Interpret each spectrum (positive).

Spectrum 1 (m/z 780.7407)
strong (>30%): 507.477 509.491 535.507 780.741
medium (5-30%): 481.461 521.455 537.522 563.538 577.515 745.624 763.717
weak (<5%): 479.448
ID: Likely formula C49H94O5 ([M+NH4]+, ion C49H98NO5+). Class: Glycerolipids. Observed at 10.5 min.
Peak formulas, by exact mass: m/z 780.741 C49H98NO5+ precursor | m/z 763.717 C49H95O5+ (NH3 lost) | m/z 563.538 C37H71O3+ | m/z 537.522 C35H69O3+ | m/z 535.507 C35H67O3+ | m/z 509.491 C33H65O3+ | m/z 507.477 C33H63O3+ | m/z 481.461 C31H61O3+ | m/z 479.448 C31H59O3+

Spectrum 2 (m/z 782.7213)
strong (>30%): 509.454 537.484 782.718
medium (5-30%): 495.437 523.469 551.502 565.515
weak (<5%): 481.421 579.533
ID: [M+NH4]+ of TG 45:0, C48H92O6 (rule-based lipid annotation). Only the total of carbons and double bonds is known. Observed at 10.1 min.
Peak formulas, by exact mass: m/z 782.718 C48H96NO6+ precursor | m/z 565.515 C36H69O4+ | m/z 551.502 C35H67O4+ | m/z 537.484 C34H65O4+ | m/z 523.469 C33H63O4+ | m/z 509.454 C32H61O4+ | m/z 495.437 C31H59O4+

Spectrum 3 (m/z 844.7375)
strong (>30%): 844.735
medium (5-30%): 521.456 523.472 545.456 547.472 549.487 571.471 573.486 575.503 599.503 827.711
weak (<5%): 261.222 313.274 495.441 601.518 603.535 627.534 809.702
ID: triacylglycerol; TG 50:4; C53H94O6; [M+NH4]+. Observed at 10.0 min.
Peak formulas, by exact mass: m/z 844.735 C53H98NO6+ precursor | m/z 827.711 C53H95O6+ (NH3 lost) | m/z 809.702 C53H93O5+ (H2O + NH3 lost) | m/z 627.534 C41H71O4+ | m/z 603.535 C39H71O4+ | m/z 601.518 C39H69O4+ | m/z 599.503 C39H67O4+ | m/z 575.503 C37H67O4+ | m/z 573.486 C37H65O4+ | m/z 571.471 C37H63O4+ | m/z 549.487 C35H65O4+ | m/z 547.472 C35H63O4+ | m/z 545.456 C35H61O4+ | m/z 523.472 C33H63O4+ | m/z 521.456 C33H61O4+ | m/z 495.441 C31H59O4+ | m/z 313.274 C19H37O3+ | m/z 261.222 C18H29O+

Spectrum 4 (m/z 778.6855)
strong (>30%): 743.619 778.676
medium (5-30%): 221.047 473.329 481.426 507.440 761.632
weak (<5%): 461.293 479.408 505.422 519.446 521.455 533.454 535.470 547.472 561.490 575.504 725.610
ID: Level 3: TG 45:2 | C48H88O6 | [M+NH4]+. Observed at 9.7 min.
Peak formulas, by exact mass: m/z 575.504 C37H67O4+ | m/z 561.490 C36H65O4+ | m/z 547.472 C35H63O4+ | m/z 535.470 C34H63O4+ | m/z 533.454 C34H61O4+ | m/z 521.455 C33H61O4+ | m/z 507.440 C32H59O4+ | m/z 505.422 C32H57O4+ | m/z 481.426 C30H57O4+ | m/z 479.408 C30H55O4+

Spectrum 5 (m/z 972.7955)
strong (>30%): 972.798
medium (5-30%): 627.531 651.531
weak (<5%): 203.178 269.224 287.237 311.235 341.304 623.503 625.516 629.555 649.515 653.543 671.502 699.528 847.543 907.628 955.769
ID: triacylglycerol; TG 60:10; C63H102O6; [M+NH4]+. Observed at 10.2 min.
Peak formulas, by exact mass: m/z 972.798 C63H106NO6+ precursor | m/z 955.769 C63H103O6+ (NH3 lost) | m/z 671.502 C45H67O4+ | m/z 651.531 C43H71O4+ | m/z 649.515 C43H69O4+ | m/z 627.531 C41H71O4+ | m/z 625.516 C41H69O4+ | m/z 341.304 C21H41O3+ | m/z 311.235 C22H31O+ | m/z 287.237 C20H31O+ | m/z 203.178 C15H23+

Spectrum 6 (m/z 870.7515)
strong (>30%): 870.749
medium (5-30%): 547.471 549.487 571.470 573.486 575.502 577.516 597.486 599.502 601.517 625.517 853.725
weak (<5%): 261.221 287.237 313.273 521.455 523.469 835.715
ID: [M+NH4]+ of TG 52:5, C55H96O6 (rule-based lipid annotation). Observed at 10.0 min.
Peak formulas, by exact mass: m/z 870.749 C55H100NO6+ precursor | m/z 853.725 C55H97O6+ (NH3 lost) | m/z 835.715 C55H95O5+ (H2O + NH3 lost) | m/z 625.517 C41H69O4+ | m/z 601.517 C39H69O4+ | m/z 599.502 C39H67O4+ | m/z 597.486 C39H65O4+ | m/z 577.516 C37H69O4+ | m/z 575.502 C37H67O4+ | m/z 573.486 C37H65O4+ | m/z 571.470 C37H63O4+ | m/z 549.487 C35H65O4+ | m/z 547.471 C35H63O4+ | m/z 523.469 C33H63O4+ | m/z 521.455 C33H61O4+ | m/z 313.273 C19H37O3+ | m/z 287.237 C20H31O+ | m/z 261.221 C18H29O+

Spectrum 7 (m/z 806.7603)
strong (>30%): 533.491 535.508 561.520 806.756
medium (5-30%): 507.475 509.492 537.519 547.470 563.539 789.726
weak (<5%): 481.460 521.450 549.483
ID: Tentative composition C51H100NO5+. Observed at 10.5 min.
Peak formulas, by exact mass: m/z 806.756 C51H100NO5+ precursor | m/z 563.539 C37H71O3+ | m/z 561.520 C37H69O3+ | m/z 535.508 C35H67O3+ | m/z 533.491 C35H65O3+ | m/z 509.492 C33H65O3+ | m/z 507.475 C33H63O3+ | m/z 481.460 C31H61O3+

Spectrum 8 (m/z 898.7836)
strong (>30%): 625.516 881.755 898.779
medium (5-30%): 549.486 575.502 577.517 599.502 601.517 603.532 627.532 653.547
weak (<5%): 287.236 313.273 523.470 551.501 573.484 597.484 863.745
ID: [M+NH4]+ of TG 54:5, C57H100O6 (rule-based lipid annotation). Only the total of carbons and double bonds is known. Observed at 10.3 min.
Peak formulas, by exact mass: m/z 898.779 C57H104NO6+ precursor | m/z 881.755 C57H101O6+ (NH3 lost) | m/z 863.745 C57H99O5+ (H2O + NH3 lost) | m/z 653.547 C43H73O4+ | m/z 627.532 C41H71O4+ | m/z 625.516 C41H69O4+ | m/z 603.532 C39H71O4+ | m/z 601.517 C39H69O4+ | m/z 599.502 C39H67O4+ | m/z 597.484 C39H65O4+ | m/z 577.517 C37H69O4+ | m/z 575.502 C37H67O4+ | m/z 573.484 C37H65O4+ | m/z 551.501 C35H67O4+ | m/z 549.486 C35H65O4+ | m/z 523.470 C33H63O4+ | m/z 313.273 C19H37O3+ | m/z 287.236 C20H31O+

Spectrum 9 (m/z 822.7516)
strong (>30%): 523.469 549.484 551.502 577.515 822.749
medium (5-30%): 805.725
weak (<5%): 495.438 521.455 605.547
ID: Lipid: TG 48:1 (C51H96O6, [M+NH4]+). Observed at 10.2 min.
Peak formulas, by exact mass: m/z 822.749 C51H100NO6+ precursor | m/z 805.725 C51H97O6+ (NH3 lost) | m/z 577.515 C37H69O4+ | m/z 551.502 C35H67O4+ | m/z 549.484 C35H65O4+ | m/z 523.469 C33H63O4+ | m/z 521.455 C33H61O4+

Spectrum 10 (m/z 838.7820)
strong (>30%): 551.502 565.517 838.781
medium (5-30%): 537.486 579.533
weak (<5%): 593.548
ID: Level 3: TG 49:0 | C52H100O6 | [M+NH4]+. Observed at 10.6 min.
Peak formulas, by exact mass: m/z 838.781 C52H104NO6+ precursor | m/z 593.548 C38H73O4+ | m/z 579.533 C37H71O4+ | m/z 565.517 C36H69O4+ | m/z 551.502 C35H67O4+ | m/z 537.486 C34H65O4+

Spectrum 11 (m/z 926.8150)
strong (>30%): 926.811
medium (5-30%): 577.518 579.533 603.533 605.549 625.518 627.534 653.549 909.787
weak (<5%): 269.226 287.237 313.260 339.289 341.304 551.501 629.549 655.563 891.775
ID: [M+NH4]+ of TG 56:5, C59H104O6 (rule-based lipid annotation). Sum composition; the individual chains are not resolved. Observed at 10.5 min.
Peak formulas, by exact mass: m/z 926.811 C59H108NO6+ precursor | m/z 909.787 C59H105O6+ (NH3 lost) | m/z 891.775 C59H103O5+ (H2O + NH3 lost) | m/z 655.563 C43H75O4+ | m/z 653.549 C43H73O4+ | m/z 629.549 C41H73O4+ | m/z 627.534 C41H71O4+ | m/z 625.518 C41H69O4+ | m/z 605.549 C39H73O4+ | m/z 603.533 C39H71O4+ | m/z 579.533 C37H71O4+ | m/z 577.518 C37H69O4+ | m/z 551.501 C35H67O4+ | m/z 341.304 C21H41O3+ | m/z 339.289 C21H39O3+ | m/z 287.237 C20H31O+ | m/z 269.226 C20H29+

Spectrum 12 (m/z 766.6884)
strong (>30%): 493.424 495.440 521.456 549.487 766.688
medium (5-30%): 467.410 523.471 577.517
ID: Level 3: TG 44:1 | C47H88O6 | [M+NH4]+. Sum composition; the individual chains are not resolved. Observed at 9.7 min.
Peak formulas, by exact mass: m/z 766.688 C47H92NO6+ precursor | m/z 577.517 C37H69O4+ | m/z 549.487 C35H65O4+ | m/z 523.471 C33H63O4+ | m/z 521.456 C33H61O4+ | m/z 495.440 C31H59O4+ | m/z 493.424 C31H57O4+ | m/z 467.410 C29H55O4+

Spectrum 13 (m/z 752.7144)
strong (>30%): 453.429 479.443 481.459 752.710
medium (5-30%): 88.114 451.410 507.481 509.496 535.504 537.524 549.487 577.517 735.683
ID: Tentative composition C47H94NO5+. Observed at 10.2 min.
Peak formulas, by exact mass: m/z 752.710 C47H94NO5+ precursor | m/z 735.683 C47H91O5+ (NH3 lost) | m/z 537.524 C35H69O3+ | m/z 535.504 C35H67O3+ | m/z 481.459 C31H61O3+ | m/z 479.443 C31H59O3+ | m/z 453.429 C29H57O3+

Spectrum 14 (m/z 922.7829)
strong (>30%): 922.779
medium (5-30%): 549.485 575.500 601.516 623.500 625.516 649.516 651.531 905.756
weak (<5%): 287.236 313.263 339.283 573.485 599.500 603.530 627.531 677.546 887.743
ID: triacylglycerol; TG 56:7; C59H100O6; [M+NH4]+. Only the total of carbons and double bonds is known. Observed at 10.1 min.
Peak formulas, by exact mass: m/z 922.779 C59H104NO6+ precursor | m/z 905.756 C59H101O6+ (NH3 lost) | m/z 887.743 C59H99O5+ (H2O + NH3 lost) | m/z 677.546 C45H73O4+ | m/z 651.531 C43H71O4+ | m/z 649.516 C43H69O4+ | m/z 627.531 C41H71O4+ | m/z 625.516 C41H69O4+ | m/z 623.500 C41H67O4+ | m/z 603.530 C39H71O4+ | m/z 601.516 C39H69O4+ | m/z 599.500 C39H67O4+ | m/z 575.500 C37H67O4+ | m/z 573.485 C37H65O4+ | m/z 549.485 C35H65O4+ | m/z 287.236 C20H31O+

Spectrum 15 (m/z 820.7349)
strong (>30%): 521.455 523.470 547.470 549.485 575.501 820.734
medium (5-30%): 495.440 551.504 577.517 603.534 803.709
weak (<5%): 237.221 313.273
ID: [M+NH4]+ of TG 48:2, C51H94O6 (rule-based lipid annotation). Sum composition; the individual chains are not resolved. Observed at 10.1 min.
Peak formulas, by exact mass: m/z 820.734 C51H98NO6+ precursor | m/z 803.709 C51H95O6+ (NH3 lost) | m/z 603.534 C39H71O4+ | m/z 577.517 C37H69O4+ | m/z 575.501 C37H67O4+ | m/z 551.504 C35H67O4+ | m/z 549.485 C35H65O4+ | m/z 547.470 C35H63O4+ | m/z 523.470 C33H63O4+ | m/z 521.455 C33H61O4+ | m/z 495.440 C31H59O4+ | m/z 313.273 C19H37O3+

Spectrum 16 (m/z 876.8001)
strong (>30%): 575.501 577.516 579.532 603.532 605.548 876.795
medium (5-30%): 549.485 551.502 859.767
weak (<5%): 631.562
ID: Lipid: TG 52:2 (C55H102O6, [M+NH4]+). Observed at 10.6 min.
Peak formulas, by exact mass: m/z 876.795 C55H106NO6+ precursor | m/z 605.548 C39H73O4+ | m/z 603.532 C39H71O4+ | m/z 579.532 C37H71O4+ | m/z 577.516 C37H69O4+ | m/z 575.501 C37H67O4+ | m/z 551.502 C35H67O4+ | m/z 549.485 C35H65O4+

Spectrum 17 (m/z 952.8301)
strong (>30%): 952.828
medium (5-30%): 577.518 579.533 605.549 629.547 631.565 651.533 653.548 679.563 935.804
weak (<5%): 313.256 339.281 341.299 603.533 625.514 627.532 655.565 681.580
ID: triacylglycerol; TG 58:6; C61H106O6; [M+NH4]+. Only the total of carbons and double bonds is known. Observed at 10.6 min.
Peak formulas, by exact mass: m/z 952.828 C61H110NO6+ precursor | m/z 935.804 C61H107O6+ (NH3 lost) | m/z 681.580 C45H77O4+ | m/z 679.563 C45H75O4+ | m/z 655.565 C43H75O4+ | m/z 653.548 C43H73O4+ | m/z 651.533 C43H71O4+ | m/z 631.565 C41H75O4+ | m/z 629.547 C41H73O4+ | m/z 627.532 C41H71O4+ | m/z 625.514 C41H69O4+ | m/z 605.549 C39H73O4+ | m/z 603.533 C39H71O4+ | m/z 579.533 C37H71O4+ | m/z 577.518 C37H69O4+

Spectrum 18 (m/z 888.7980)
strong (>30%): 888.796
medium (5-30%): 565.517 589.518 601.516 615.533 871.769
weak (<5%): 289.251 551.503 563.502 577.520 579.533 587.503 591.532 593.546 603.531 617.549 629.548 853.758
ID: triacylglycerol; TG 53:3; C56H102O6; [M+NH4]+. Only the total of carbons and double bonds is known. Observed at 10.5 min.
Peak formulas, by exact mass: m/z 888.796 C56H106NO6+ precursor | m/z 871.769 C56H103O6+ (NH3 lost) | m/z 853.758 C56H101O5+ (H2O + NH3 lost) | m/z 629.548 C41H73O4+ | m/z 617.549 C40H73O4+ | m/z 615.533 C40H71O4+ | m/z 603.531 C39H71O4+ | m/z 601.516 C39H69O4+ | m/z 593.546 C38H73O4+ | m/z 591.532 C38H71O4+ | m/z 589.518 C38H69O4+ | m/z 587.503 C38H67O4+ | m/z 579.533 C37H71O4+ | m/z 577.520 C37H69O4+ | m/z 565.517 C36H69O4+ | m/z 563.502 C36H67O4+ | m/z 551.503 C35H67O4+ | m/z 289.251 C20H33O+

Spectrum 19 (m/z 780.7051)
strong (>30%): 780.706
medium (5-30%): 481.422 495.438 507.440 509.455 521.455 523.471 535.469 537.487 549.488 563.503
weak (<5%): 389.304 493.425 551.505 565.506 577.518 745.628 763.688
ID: Level 3: TG 45:1 | C48H90O6 | [M+NH4]+. Only the total of carbons and double bonds is known. Observed at 9.9 min.
Peak formulas, by exact mass: m/z 780.706 C48H94NO6+ precursor | m/z 577.518 C37H69O4+ | m/z 563.503 C36H67O4+ | m/z 549.488 C35H65O4+ | m/z 537.487 C34H65O4+ | m/z 535.469 C34H63O4+ | m/z 523.471 C33H63O4+ | m/z 521.455 C33H61O4+ | m/z 509.455 C32H61O4+ | m/z 507.440 C32H59O4+ | m/z 495.438 C31H59O4+ | m/z 493.425 C31H57O4+ | m/z 481.422 C30H57O4+

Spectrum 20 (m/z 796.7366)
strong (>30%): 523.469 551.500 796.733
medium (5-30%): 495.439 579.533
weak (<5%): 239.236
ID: triacylglycerol; TG 46:0; C49H94O6; [M+NH4]+. Observed at 10.2 min.
Peak formulas, by exact mass: m/z 796.733 C49H98NO6+ precursor | m/z 579.533 C37H71O4+ | m/z 551.500 C35H67O4+ | m/z 523.469 C33H63O4+ | m/z 495.439 C31H59O4+

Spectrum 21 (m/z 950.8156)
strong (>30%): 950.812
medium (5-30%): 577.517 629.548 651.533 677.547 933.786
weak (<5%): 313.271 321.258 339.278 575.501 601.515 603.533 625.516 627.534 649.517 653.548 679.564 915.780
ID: Level 3: TG 58:7 | C61H104O6 | [M+NH4]+. Observed at 10.4 min.
Peak formulas, by exact mass: m/z 950.812 C61H108NO6+ precursor | m/z 933.786 C61H105O6+ (NH3 lost) | m/z 915.780 C61H103O5+ (H2O + NH3 lost) | m/z 679.564 C45H75O4+ | m/z 677.547 C45H73O4+ | m/z 653.548 C43H73O4+ | m/z 651.533 C43H71O4+ | m/z 649.517 C43H69O4+ | m/z 629.548 C41H73O4+ | m/z 627.534 C41H71O4+ | m/z 625.516 C41H69O4+ | m/z 603.533 C39H71O4+ | m/z 601.515 C39H69O4+ | m/z 577.517 C37H69O4+ | m/z 575.501 C37H67O4+ | m/z 321.258 C24H33+ | m/z 313.271 C19H37O3+

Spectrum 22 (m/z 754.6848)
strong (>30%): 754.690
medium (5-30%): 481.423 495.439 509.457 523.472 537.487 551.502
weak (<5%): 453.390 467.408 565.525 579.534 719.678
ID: Tentative composition C46H92NO6+. Observed at 9.9 min.
Peak formulas, by exact mass: m/z 754.690 C46H92NO6+ precursor | m/z 579.534 C37H71O4+ | m/z 551.502 C35H67O4+ | m/z 537.487 C34H65O4+ | m/z 523.472 C33H63O4+ | m/z 509.457 C32H61O4+ | m/z 495.439 C31H59O4+ | m/z 481.423 C30H57O4+ | m/z 467.408 C29H55O4+ | m/z 453.390 C28H53O4+

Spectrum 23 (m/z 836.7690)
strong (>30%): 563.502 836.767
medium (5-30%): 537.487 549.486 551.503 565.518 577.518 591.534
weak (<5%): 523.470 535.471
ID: Level 3: TG 49:1 | C52H98O6 | [M+NH4]+. Observed at 10.4 min.
Peak formulas, by exact mass: m/z 836.767 C52H102NO6+ precursor | m/z 591.534 C38H71O4+ | m/z 577.518 C37H69O4+ | m/z 565.518 C36H69O4+ | m/z 563.502 C36H67O4+ | m/z 551.503 C35H67O4+ | m/z 549.486 C35H65O4+ | m/z 537.487 C34H65O4+ | m/z 535.471 C34H63O4+

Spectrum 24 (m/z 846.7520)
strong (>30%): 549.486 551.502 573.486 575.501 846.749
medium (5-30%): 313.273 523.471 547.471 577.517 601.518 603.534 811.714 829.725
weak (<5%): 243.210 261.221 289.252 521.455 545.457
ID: triacylglycerol; TG 50:3; C53H96O6; [M+NH4]+. Observed at 10.2 min.
Peak formulas, by exact mass: m/z 846.749 C53H100NO6+ precursor | m/z 829.725 C53H97O6+ (NH3 lost) | m/z 811.714 C53H95O5+ (H2O + NH3 lost) | m/z 603.534 C39H71O4+ | m/z 601.518 C39H69O4+ | m/z 577.517 C37H69O4+ | m/z 575.501 C37H67O4+ | m/z 573.486 C37H65O4+ | m/z 551.502 C35H67O4+ | m/z 549.486 C35H65O4+ | m/z 547.471 C35H63O4+ | m/z 545.457 C35H61O4+ | m/z 523.471 C33H63O4+ | m/z 521.455 C33H61O4+ | m/z 313.273 C19H37O3+ | m/z 289.252 C20H33O+ | m/z 261.221 C18H29O+

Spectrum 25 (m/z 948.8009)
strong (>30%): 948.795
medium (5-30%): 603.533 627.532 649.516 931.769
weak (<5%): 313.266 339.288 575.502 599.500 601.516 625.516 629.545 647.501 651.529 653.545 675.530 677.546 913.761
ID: [M+NH4]+ of TG 58:8, C61H102O6 (rule-based lipid annotation). Observed at 10.2 min.
Peak formulas, by exact mass: m/z 948.795 C61H106NO6+ precursor | m/z 931.769 C61H103O6+ (NH3 lost) | m/z 913.761 C61H101O5+ (H2O + NH3 lost) | m/z 677.546 C45H73O4+ | m/z 675.530 C45H71O4+ | m/z 653.545 C43H73O4+ | m/z 649.516 C43H69O4+ | m/z 647.501 C43H67O4+ | m/z 629.545 C41H73O4+ | m/z 627.532 C41H71O4+ | m/z 625.516 C41H69O4+ | m/z 603.533 C39H71O4+ | m/z 601.516 C39H69O4+ | m/z 599.500 C39H67O4+ | m/z 575.502 C37H67O4+ | m/z 339.288 C21H39O3+

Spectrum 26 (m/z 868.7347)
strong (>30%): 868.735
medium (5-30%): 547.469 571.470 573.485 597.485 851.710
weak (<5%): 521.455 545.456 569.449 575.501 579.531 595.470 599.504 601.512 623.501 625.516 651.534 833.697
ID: Level 3: TG 52:6 | C55H94O6 | [M+NH4]+. Only the total of carbons and double bonds is known. Observed at 9.8 min.
Peak formulas, by exact mass: m/z 868.735 C55H98NO6+ precursor | m/z 851.710 C55H95O6+ (NH3 lost) | m/z 833.697 C55H93O5+ (H2O + NH3 lost) | m/z 651.534 C43H71O4+ | m/z 625.516 C41H69O4+ | m/z 623.501 C41H67O4+ | m/z 599.504 C39H67O4+ | m/z 597.485 C39H65O4+ | m/z 595.470 C39H63O4+ | m/z 579.531 C37H71O4+ | m/z 575.501 C37H67O4+ | m/z 573.485 C37H65O4+ | m/z 571.470 C37H63O4+ | m/z 547.469 C35H63O4+ | m/z 545.456 C35H61O4+ | m/z 521.455 C33H61O4+

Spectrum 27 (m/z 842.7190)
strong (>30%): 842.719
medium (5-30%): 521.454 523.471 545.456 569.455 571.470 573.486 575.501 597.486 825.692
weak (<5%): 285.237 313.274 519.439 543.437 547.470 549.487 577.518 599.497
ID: [M+NH4]+ of TG 50:5, C53H92O6 (rule-based lipid annotation). Only the total of carbons and double bonds is known. Observed at 9.8 min.
Peak formulas, by exact mass: m/z 842.719 C53H96NO6+ precursor | m/z 825.692 C53H93O6+ (NH3 lost) | m/z 597.486 C39H65O4+ | m/z 577.518 C37H69O4+ | m/z 575.501 C37H67O4+ | m/z 573.486 C37H65O4+ | m/z 571.470 C37H63O4+ | m/z 569.455 C37H61O4+ | m/z 549.487 C35H65O4+ | m/z 547.470 C35H63O4+ | m/z 545.456 C35H61O4+ | m/z 543.437 C35H59O4+ | m/z 523.471 C33H63O4+ | m/z 521.454 C33H61O4+ | m/z 519.439 C33H59O4+ | m/z 313.274 C19H37O3+

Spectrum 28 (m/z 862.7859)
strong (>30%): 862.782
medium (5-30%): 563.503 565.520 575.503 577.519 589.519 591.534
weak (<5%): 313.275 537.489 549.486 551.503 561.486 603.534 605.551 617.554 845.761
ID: Level 3: TG 51:2 | C54H100O6 | [M+NH4]+. Observed at 10.5 min.
Peak formulas, by exact mass: m/z 862.782 C54H104NO6+ precursor | m/z 845.761 C54H101O6+ (NH3 lost) | m/z 617.554 C40H73O4+ | m/z 605.551 C39H73O4+ | m/z 603.534 C39H71O4+ | m/z 591.534 C38H71O4+ | m/z 589.519 C38H69O4+ | m/z 577.519 C37H69O4+ | m/z 575.503 C37H67O4+ | m/z 565.520 C36H69O4+ | m/z 563.503 C36H67O4+ | m/z 561.486 C36H65O4+ | m/z 551.503 C35H67O4+ | m/z 549.486 C35H65O4+ | m/z 537.489 C34H65O4+

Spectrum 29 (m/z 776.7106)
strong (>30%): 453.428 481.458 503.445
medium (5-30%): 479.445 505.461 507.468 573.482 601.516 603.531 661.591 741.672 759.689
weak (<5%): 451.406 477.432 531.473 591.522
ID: Tentative composition C49H94NO5+. Observed at 10.0 min.
Peak formulas, by exact mass: m/z 759.689 C49H91O5+ (NH3 lost) | m/z 741.672 C49H89O4+ (H2O + NH3 lost) | m/z 603.531 C39H71O4+ | m/z 531.473 C35H63O3+ | m/z 505.461 C33H61O3+ | m/z 503.445 C33H59O3+ | m/z 481.458 C31H61O3+ | m/z 479.445 C31H59O3+ | m/z 453.428 C29H57O3+

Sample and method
Source: Homo sapiens
Genotype: ACADM knockdown (shACADM6)
Material: cultured cells
Strain: GSC 8-11
Dataset: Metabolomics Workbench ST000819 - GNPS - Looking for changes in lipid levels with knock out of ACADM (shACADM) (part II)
